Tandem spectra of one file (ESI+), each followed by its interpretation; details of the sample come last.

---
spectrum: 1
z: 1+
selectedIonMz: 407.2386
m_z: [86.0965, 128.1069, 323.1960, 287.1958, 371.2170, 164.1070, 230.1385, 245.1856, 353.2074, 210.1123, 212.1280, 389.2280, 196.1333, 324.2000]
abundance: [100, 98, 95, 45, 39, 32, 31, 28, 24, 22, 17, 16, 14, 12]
annotation: ["C5H12N+", "C7H14NO+", "C17H27N2O4+", "C14H27N2O4+", "C18H31N2O6+", "C10H14NO+", "C11H20NO4+", "C12H25N2O3+", "C18H29N2O5+", "C11H16NO3+", "C11H18NO3+", "C18H33N2O7+", "C11H18NO2+", null]
Call: Ion C18H35N2O8+, likely [M+H]+ of C18H34N2O8; structure open. tR 3.0 min.

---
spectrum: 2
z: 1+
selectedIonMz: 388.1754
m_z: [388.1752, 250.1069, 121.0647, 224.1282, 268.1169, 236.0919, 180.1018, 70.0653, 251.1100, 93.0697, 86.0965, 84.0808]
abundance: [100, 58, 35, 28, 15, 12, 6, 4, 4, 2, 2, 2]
annotation: ["C21H26NO6+ (precursor)", "C13H16NO4+", "C8H9O+", "C12H18NO3+", "C13H18NO5+", "C12H14NO4+", "C10H14NO2+", "C4H8N+", null, "C7H9+", "C5H12N+", "C5H10N+"]
Call: The ion is C21H26NO6+. tR 3.0 min.

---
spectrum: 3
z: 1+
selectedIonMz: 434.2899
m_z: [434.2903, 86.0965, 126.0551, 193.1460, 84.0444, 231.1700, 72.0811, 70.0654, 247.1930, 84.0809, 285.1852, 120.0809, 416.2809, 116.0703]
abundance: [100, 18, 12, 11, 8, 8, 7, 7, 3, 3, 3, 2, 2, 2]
annotation: ["C25H40NO5+ (precursor)", "C5H12N+", "C6H8NO2+", "C12H19NO+•", "C4H6NO+", null, "C4H10N+", "C4H8N+", "C16H25NO+•", "C5H10N+", "C19H25O2+", "C8H10N+", "C25H38NO4+", "C5H10NO2+"]
Call: The ion is best explained as C25H40NO5+. tR 3.0 min.

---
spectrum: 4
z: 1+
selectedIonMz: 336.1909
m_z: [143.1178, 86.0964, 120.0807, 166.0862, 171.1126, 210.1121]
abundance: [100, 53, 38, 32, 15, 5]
annotation: ["C7H15N2O+", "C5H12N+", "C8H10N+", "C9H12NO2+", "C8H15N2O2+", "C11H16NO3+"]
Call: Ion C17H26N3O4+, likely [M+H]+ of C17H25N3O4; structure open. tR 3.0 min.
Chance of each structure for C17H25N3O4 [M+H]+: Gly-Leu-Phe, CC(C)CC(NC(=O)CN)C(=O)NC(Cc1ccccc1)C(=O)O: 0.20; Leu-Gly-Phe, CC(C)CC(N)C(=O)NCC(=O)NC(Cc1ccccc1)C(=O)O: 0.05; Val-Ala-Phe, CC(NC(=O)C(N)C(C)C)C(=O)NC(Cc1ccccc1)C(=O)O: 0.04; other: 0.71

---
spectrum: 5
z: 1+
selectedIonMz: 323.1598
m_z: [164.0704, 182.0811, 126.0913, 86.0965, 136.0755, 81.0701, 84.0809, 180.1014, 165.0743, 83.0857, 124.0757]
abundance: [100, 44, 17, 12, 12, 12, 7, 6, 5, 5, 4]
annotation: ["C9H10NO2+", "C9H12NO3+", "C7H12NO+", "C5H12N+", "C8H10NO+", "C6H9+", "C5H10N+", "C10H14NO2+", null, "C6H11+", "C7H10NO+"]
Call: The ion is C16H23N2O5+. Another ion of the same compound would help confirm this. tR 3.0 min.

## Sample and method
Organism or sample type: Rattus norvegicus
Acquired on: maXis
Study design: Fecal metabolomics of male F344 rats fed a control diet or a prebiotic Test diet, sampled at postnatal days 70 and 91. Some rats were exposed to inescapable tail shock stress before the second sampling. The study asks whether diet and stress change the fecal metabolome.
Sample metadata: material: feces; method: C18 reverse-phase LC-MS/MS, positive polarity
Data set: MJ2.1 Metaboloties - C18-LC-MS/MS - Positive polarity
Keywords: MJ2.1 metabolites
